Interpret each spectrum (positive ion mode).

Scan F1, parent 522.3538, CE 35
86.096=16.6(C5H12N+) 89.059=5.5 102.102=5.1
104.106=67.9(C5H14NO+) 124.999=9.2(C2H6O4P+) 184.072=100.0(C5H15NO4P+)
504.343=9.9(C26H51NO6P+ (H2O lost)) 522.353=68.1(C26H53NO7P+ (precursor))
Interpretation: Lipid: LPC 18:1 (C26H52NO7P, [M+H]+). Elutes at 244 s.

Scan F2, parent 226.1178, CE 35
68.049=16.3(C4H6N+ (C6H10N2O3 lost)) 70.065=32.7(C4H8N+ (C6H8N2O3 lost)) 75.908=8.3
81.069=8.2(C6H9+ (C4H7N3O3 lost)) 98.059=38.7(C5H8NO+ (C5H8N2O2 lost)) 114.054=12.5(C5H8NO2+ (C5H8N2O lost))
126.055=8.7(C6H8NO2+ (C4H8N2O lost)) 153.102=20.6(C8H13N2O+ (C2H3NO2 lost)) 181.096=100.0(C9H13N2O2+ (CH3NO lost))
209.091=26.3(C10H13N2O3+ (NH3 lost)) 226.118=20.4(C10H16N3O3+ (precursor))
Interpretation: C10H16N3O3+; most likely C10H15N3O3 as [M+H]+. No structure assigned. Likely class: Carboxylic acids and derivatives. Elutes at 244 s.

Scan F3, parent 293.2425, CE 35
84.080=10.4(C5H10N+) 102.091=10.0(C5H12NO+ (C9H21NO3 lost)) 142.122=13.5(C8H16NO+ (C6H17NO3 lost))
160.133=100.0(C8H18NO2+ (*CCN(CC(C)O)CC(C)O)) 293.242=8.2(C14H33N2O4+ (precursor))
Interpretation: Edetol, CC(O)CN(CCN(CC(C)O)CC(C)O)CC(C)O; C14H32N2O4, [M+H]+. No standard was run. Elutes at 244 s.
Chance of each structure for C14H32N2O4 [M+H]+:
- Edetol, CC(O)CN(CCN(CC(C)O)CC(C)O)CC(C)O (93%)
- other (7%)

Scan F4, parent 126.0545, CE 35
53.038=9.6(C4H5+ (C2H3NO2 lost)) 54.033=3.4(C3H4N+ (C3H4O2 lost)) 55.017=2.9(C3H3O+ (C3H5NO lost))
55.054=3.4(C4H7+ (C2HNO2 lost)) 56.049=8.8(C3H6N+ (C3H2O2 lost)) 57.033=2.9(C3H5O+ (C3H3NO lost))
68.997=2.7(C3HO2+ (C3H7N lost)) 70.065=4.7(C4H8N+ (C2O2 lost)) 71.011=1.2
71.012=9.3(C3H3O2+ (C3H5N lost)) 73.954=1.3 80.049=4.7(C5H6N+ (CH2O2 lost))
81.033=6.4(C5H5O+ (CH3NO lost)) 84.080=2.5 98.060=2.0(C5H8NO+ (CO lost))
108.044=3.2(C6H6NO+ (H2O lost)) 109.028=2.1(C6H5O2+ (NH3 lost)) 112.973=1.3
126.054=100.0(C6H8NO2+ (precursor))
Interpretation: C6H8NO2+; most likely C6H7NO2 as [M+H]+. No structure assigned. Elutes at 245 s.
Chance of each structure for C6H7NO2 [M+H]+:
- 2-methyl-4H-1,4-oxazepin-5-one, CC1=CNC(=O)C=CO1 (6%)
- Cc1occc(=O)c1N (in silico) (4%)
- Cc1c(N)occc1=O (in silico) (3%)
- other (87%)

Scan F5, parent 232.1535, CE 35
60.080=7.3(C3H10N+ (C8H12O4 lost)) 85.028=100.0(C4H5O2+ (C7H17NO2 lost)) 173.080=7.9(C8H13O4+ (C3H9N lost))
232.153=16.0(C11H22NO4+ (precursor))
Interpretation: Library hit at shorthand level: CAR 4:0 | C11H22NO4 | [M]+. Compound class: acylcarnitine. Elutes at 245 s.

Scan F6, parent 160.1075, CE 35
59.049=99.6(C3H7O+ (C3H7N3O lost)) 69.033=8.6(C4H5O+ (C2H9N3O lost)) 86.060=20.6(C4H8NO+ (C2H6N2O lost))
101.059=100.0(C5H9O2+ (CH5N3 lost)) 118.086=5.1(C5H12NO2+ (CH2N2 lost)) 160.107=24.7(C6H14N3O2+ (precursor))
Interpretation: C6H14N3O2+; most likely C6H13N3O2 as [M+H]+. No structure assigned. Likely class: Carboxylic acids and derivatives. Elutes at 245 s.
Chance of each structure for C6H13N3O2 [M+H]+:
- Guanidinobutyric acid methyl ester, COC(=O)CCCNC(=N)N (49%)
- other (51%)

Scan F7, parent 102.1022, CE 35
58.065=1.5(C3H8N+ (CH4N2 lost)) 60.055=21.9 60.080=34.6(C3H10N+ (CH2N2 lost))
85.076=29.5(C4H9N2+ (NH3 lost)) 102.102=100.0(C4H12N3+ (precursor))
Interpretation: Composition C4H12N3+; not identified further. Likely class: Organonitrogen compounds. Elutes at 246 s.

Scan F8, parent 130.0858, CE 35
70.065=100.0(C4H8N+ (C2H4O2 lost)) 88.112=7.2 130.086=10.4(C6H12NO2+ (precursor))
Interpretation: C6H12NO2+; most likely C6H11NO2 as [M+H]+. No structure assigned. Elutes at 246 s.
Chance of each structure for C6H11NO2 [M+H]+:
- Methyl D-prolinate, COC(=O)C1CCCN1 (34%)
- O=C(O)CC1CCCN1 (12%)
- other (54%)

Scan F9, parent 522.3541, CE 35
86.096=16.4(C5H12N+) 87.044=5.3(C4H7O2+) 89.059=19.3
104.106=65.8(C5H14NO+) 105.110=6.8 124.999=6.4(C2H6O4P+)
133.085=11.9 177.111=8.9 184.072=100.0(C5H15NO4P+)
185.076=8.2 506.357=11.5 507.424=7.6
Interpretation: Level 3: LPC 18:1 | C26H52NO7P | [M+H]+. Elutes at 247 s.

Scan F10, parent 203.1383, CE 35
55.054=51.8(C4H7+ (C5H12N2O3 lost)) 55.069=19.1 61.039=65.5
68.049=33.5(C4H6N+ (C5H13NO3 lost)) 79.054=30.3(C6H7+ (C3H12N2O3 lost)) 81.070=22.3(C6H9+ (C3H10N2O3 lost))
83.049=68.7(C5H7O+ (C4H12N2O2 lost)) 83.085=16.5(C6H11+ (C3H8N2O3 lost)) 85.039=69.9(C3H5N2O+ (C6H14O2 lost))
86.059=17.9(C4H8NO+ (C5H11NO2 lost)) 89.034=39.9(C2H5N2O2+ (C7H14O lost)) 102.936=15.7
107.085=45.2(C8H11+ (CH8N2O3 lost)) 114.127=30.2(C7H16N+ (C2H3NO3 lost)) 124.112=33.1(C8H14N+ (CH5NO3 lost))
125.095=59.4(C8H13O+ (CH6N2O2 lost)) 138.935=15.8 142.122=100.0(C8H16NO+ (CH3NO2 lost))
153.046=17.5 160.033=17.3 185.127=17.4(C9H17N2O2+ (H2O lost))
203.138=52.8(C9H19N2O3+ (precursor))
Interpretation: C9H19N2O3+; most likely C9H18N2O3 as [M+H]+. No structure assigned. Elutes at 247 s.

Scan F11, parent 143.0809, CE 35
55.054=11.3(C4H7+ (C2H4N2O2 lost)) 59.049=100.0(C3H7O+ (C3H4N2O lost)) 61.967=10.6
66.975=11.2 98.059=14.5(C5H8NO+ (CH3NO lost)) 101.059=80.5(C5H9O2+ (CH2N2 lost))
128.140=11.9 143.081=18.3(C6H11N2O2+ (precursor))
Interpretation: C6H11N2O2+; most likely C6H10N2O2 as [M+H]+. No structure assigned. Elutes at 247 s.

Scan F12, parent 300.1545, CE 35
59.060=8.5(C2H7N2+) 63.076=5.4 70.065=100.0(C4H8N+)
72.080=12.0(C4H10N+) 89.059=35.5(C4H9O2+) 109.034=5.9
114.888=6.5 116.070=37.6(C5H10NO2+ (C8H12N2O3 lost)) 133.085=20.0(C6H13O3+ (C7H9N3O2 lost))
139.109=5.5 147.852=6.1 173.091=32.1(C7H13N2O3+ (C6H9NO2 lost))
187.107=39.7(C8H15N2O3+ (C5H7NO2 lost)) 190.844=5.9 199.883=6.0
222.018=5.6 282.144=19.3(C13H20N3O4+ (H2O lost)) 283.173=10.8
Interpretation: C13H22N3O5+; most likely C13H21N3O5 as [M+H]+. No structure assigned. Likely class: Carboxylic acids and derivatives. Elutes at 247 s.
Chance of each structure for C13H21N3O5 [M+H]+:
- CC(C)C(NC=O)C(=O)NCC(=O)N1CCCC1C(=O)O (in silico) (17%)
- other (83%)

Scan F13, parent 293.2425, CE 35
84.080=9.8(C5H10N+) 102.091=6.6(C5H12NO+ (C9H21NO3 lost)) 142.122=11.8(C8H16NO+ (C6H17NO3 lost))
160.132=100.0(C8H18NO2+ (*CCN(CC(C)O)CC(C)O)) 293.242=8.7(C14H33N2O4+ (precursor))
Interpretation: Edetol, CC(O)CN(CCN(CC(C)O)CC(C)O)CC(C)O; C14H32N2O4, [M+H]+. No standard was run. Elutes at 247 s.
Chance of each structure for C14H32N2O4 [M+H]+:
- Edetol, CC(O)CN(CCN(CC(C)O)CC(C)O)CC(C)O (92%)
- other (8%)

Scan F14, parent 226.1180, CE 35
68.049=25.8(C4H6N+ (C6H10N2O3 lost)) 86.060=28.4(C4H8NO+ (C6H8N2O2 lost)) 98.060=8.8(C5H8NO+ (C5H8N2O2 lost))
114.054=9.1(C5H8NO2+ (C5H8N2O lost)) 134.853=6.5 153.102=7.9(C8H13N2O+ (C2H3NO2 lost))
181.096=76.4(C9H13N2O2+ (CH3NO lost)) 209.091=100.0(C10H13N2O3+ (NH3 lost)) 213.216=6.6
226.118=11.3(C10H16N3O3+ (precursor))
Interpretation: C10H16N3O3+; most likely C10H15N3O3 as [M+H]+. No structure assigned. Likely class: Carboxylic acids and derivatives. Elutes at 247 s.

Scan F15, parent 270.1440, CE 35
68.049=31.9(C4H6N+) 70.065=4.3(C4H8N+) 72.080=78.7(C4H10N+ (C8H10N2O4 lost))
86.059=67.5(C4H8NO+ (C8H12N2O3 lost)) 114.054=100.0(C5H8NO2+ (C7H12N2O2 lost)) 129.102=29.0(C6H13N2O+ (C6H7NO3 lost))
139.086=7.8(C7H11N2O+ (C5H9NO3 lost)) 142.049=19.6(C6H8NO3+ (C6H12N2O lost)) 157.096=4.2(C7H13N2O2+ (C5H7NO2 lost))
171.076=7.2(C7H11N2O3+ (C5H9NO lost)) 181.060=50.5(C8H9N2O3+ (C4H11NO lost)) 199.070=4.0(C8H11N2O4+ (C4H9N lost))
242.149=10.2(C11H20N3O3+ (CO lost)) 252.133=97.0(C12H18N3O3+ (H2O lost)) 270.144=17.4(C12H20N3O4+ (precursor))
Interpretation: C12H20N3O4+; most likely C12H19N3O4 as [M+H]+. No structure assigned. Likely class: Carboxylic acids and derivatives. Elutes at 248 s.

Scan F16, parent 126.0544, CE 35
53.038=9.7(C4H5+ (C2H3NO2 lost)) 54.034=5.1(C3H4N+ (C3H4O2 lost)) 55.017=1.3(C3H3O+ (C3H5NO lost))
55.054=2.0(C4H7+ (C2HNO2 lost)) 56.049=6.6(C3H6N+ (C3H2O2 lost)) 56.050=1.3
57.033=2.3(C3H5O+ (C3H3NO lost)) 68.997=2.3(C3HO2+ (C3H7N lost)) 70.065=5.8(C4H8N+ (C2O2 lost))
71.012=9.0(C3H3O2+ (C3H5N lost)) 80.049=2.6(C5H6N+ (CH2O2 lost)) 81.033=6.0(C5H5O+ (CH3NO lost))
84.080=1.2 108.044=4.5(C6H6NO+ (H2O lost)) 109.028=2.6(C6H5O2+ (NH3 lost))
109.076=1.6 126.054=100.0(C6H8NO2+ (precursor))
Interpretation: C6H8NO2+; most likely C6H7NO2 as [M+H]+. No structure assigned. Elutes at 248 s.
Chance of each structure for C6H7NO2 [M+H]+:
- 2-methyl-4H-1,4-oxazepin-5-one, CC1=CNC(=O)C=CO1 (6%)
- Cc1occc(=O)c1N (in silico) (4%)
- Cc1c(N)occc1=O (in silico) (3%)
- other (87%)

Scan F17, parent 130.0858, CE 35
57.070=12.5(C4H9+ (C2H3NO2 lost)) 70.065=100.0(C4H8N+ (C2H4O2 lost)) 74.096=6.3(C4H12N+ (C2O2 lost))
88.112=54.1 130.086=7.6(C6H12NO2+ (precursor))
Interpretation: C6H12NO2+; most likely C6H11NO2 as [M+H]+. No structure assigned. Elutes at 250 s.

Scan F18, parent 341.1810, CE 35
63.028=49.0 70.065=100.0(C4H8N+) 72.080=52.1(C4H10N+)
113.985=47.6 317.851=53.5
Interpretation: Composition C15H25N4O5+; not identified further. Another ion of the same compound would help confirm this. Elutes at 250 s.

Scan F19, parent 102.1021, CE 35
58.065=29.1(C3H8N+ (CH4N2 lost)) 59.049=9.0 60.052=4.1
60.055=27.9 60.080=39.8(C3H10N+ (CH2N2 lost)) 72.080=4.4
74.096=14.1 84.044=6.5 85.076=35.0(C4H9N2+ (NH3 lost))
102.102=100.0(C4H12N3+ (precursor))
Interpretation: C4H12N3+; most likely C4H11N3 as [M+H]+. No structure assigned. Likely class: Organonitrogen compounds. Elutes at 250 s.
Chance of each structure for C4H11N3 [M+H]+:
- 2-propylguanidine, CCCN=C(N)N (29%)
- other (71%)

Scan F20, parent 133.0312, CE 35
69.033=100.0(C4H5O+ (CH4OS lost)) 105.036=19.0(C4H9OS+ (CO lost)) 133.031=10.6(C5H9O2S+ (precursor))
Interpretation: Best ion formula, uncertain: C5H9O2S+. Elutes at 250 s.

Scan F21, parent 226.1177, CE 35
53.943=5.6 61.999=5.4 68.049=22.1(C4H6N+ (C6H10N2O3 lost))
70.065=10.1(C4H8N+ (C6H8N2O3 lost)) 86.060=24.8(C4H8NO+ (C6H8N2O2 lost)) 114.054=13.3(C5H8NO2+ (C5H8N2O lost))
136.131=6.8 153.101=6.7(C8H13N2O+ (C2H3NO2 lost)) 170.880=5.3
181.096=84.7(C9H13N2O2+ (CH3NO lost)) 209.091=100.0(C10H13N2O3+ (NH3 lost)) 226.117=11.8(C10H16N3O3+ (precursor))
Interpretation: C10H16N3O3+; most likely C10H15N3O3 as [M+H]+. No structure assigned. Likely class: Carboxylic acids and derivatives. Elutes at 251 s.

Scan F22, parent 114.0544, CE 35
55.017=7.0(C3H3O+ (C2H5NO lost)) 55.054=5.1(C4H7+ (CHNO2 lost)) 68.049=5.7(C4H6N+ (CH2O2 lost))
86.060=100.0(C4H8NO+ (CO lost)) 97.084=14.8
Interpretation: Composition C5H8NO2+; not identified further. Elutes at 251 s.
Chance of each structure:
- 5-aminolevulinic acid, NCC(=O)CCC(=O)O as [M+H-H2O]+ (13%)
- N=C1CCCC(=O)O1 as [M+H]+ (in silico) (8%)
- Glutarimide, O=C1CCCC(=O)N1 as [M+H]+ (7%)
- other (72%)

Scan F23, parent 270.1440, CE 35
68.049=26.8(C4H6N+) 72.080=74.6(C4H10N+ (C8H10N2O4 lost)) 86.060=64.7(C4H8NO+ (C8H12N2O3 lost))
114.054=89.0(C5H8NO2+ (C7H12N2O2 lost)) 129.102=31.6(C6H13N2O+ (C6H7NO3 lost)) 139.086=6.1(C7H11N2O+ (C5H9NO3 lost))
142.049=22.4(C6H8NO3+ (C6H12N2O lost)) 171.076=5.5(C7H11N2O3+ (C5H9NO lost)) 181.060=50.9(C8H9N2O3+ (C4H11NO lost))
199.071=6.5(C8H11N2O4+ (C4H9N lost)) 242.149=10.2(C11H20N3O3+ (CO lost)) 252.133=100.0(C12H18N3O3+ (H2O lost))
270.144=15.2(C12H20N3O4+ (precursor))
Interpretation: C12H20N3O4+; most likely C12H19N3O4 as [M+H]+. No structure assigned. Likely class: Carboxylic acids and derivatives. Elutes at 251 s.

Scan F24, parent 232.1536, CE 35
60.080=5.8(C3H10N+ (C8H12O4 lost)) 85.028=100.0(C4H5O2+ (C7H17NO2 lost)) 173.080=8.4(C8H13O4+ (C3H9N lost))
232.153=13.7(C11H22NO4+ (precursor))
Interpretation: Composition C11H22NO4+; not identified further. Elutes at 251 s.

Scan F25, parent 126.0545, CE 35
53.038=8.0(C4H5+ (C2H3NO2 lost)) 53.072=1.0 54.033=4.4(C3H4N+ (C3H4O2 lost))
55.018=1.3(C3H3O+ (C3H5NO lost)) 55.054=2.8(C4H7+ (C2HNO2 lost)) 56.049=5.3(C3H6N+ (C3H2O2 lost))
57.033=1.3(C3H5O+ (C3H3NO lost)) 68.997=2.7(C3HO2+ (C3H7N lost)) 70.065=3.5(C4H8N+ (C2O2 lost))
71.012=8.5(C3H3O2+ (C3H5N lost)) 80.049=4.6(C5H6N+ (CH2O2 lost)) 81.033=5.5(C5H5O+ (CH3NO lost))
98.059=2.5(C5H8NO+ (CO lost)) 108.044=3.2(C6H6NO+ (H2O lost)) 109.028=1.9(C6H5O2+ (NH3 lost))
126.054=100.0(C6H8NO2+ (precursor))
Interpretation: C6H8NO2+; most likely C6H7NO2 as [M+H]+. No structure assigned. Elutes at 252 s.
Chance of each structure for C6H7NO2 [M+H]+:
- 2-methyl-4H-1,4-oxazepin-5-one, CC1=CNC(=O)C=CO1 (6%)
- Cc1occc(=O)c1N (in silico) (4%)
- Cc1c(N)occc1=O (in silico) (3%)
- other (87%)

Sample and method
Sample origin: Homo sapiens
Instrument: Obitrap ID-X Tribrid
Clinical group: deceased body donor
Method: HILIC, positive ESI, metabolomics
Time: 2-10 days (fresh, pre-placement)
Material: tibial bone
Decomposition stage: Fresh
Dataset: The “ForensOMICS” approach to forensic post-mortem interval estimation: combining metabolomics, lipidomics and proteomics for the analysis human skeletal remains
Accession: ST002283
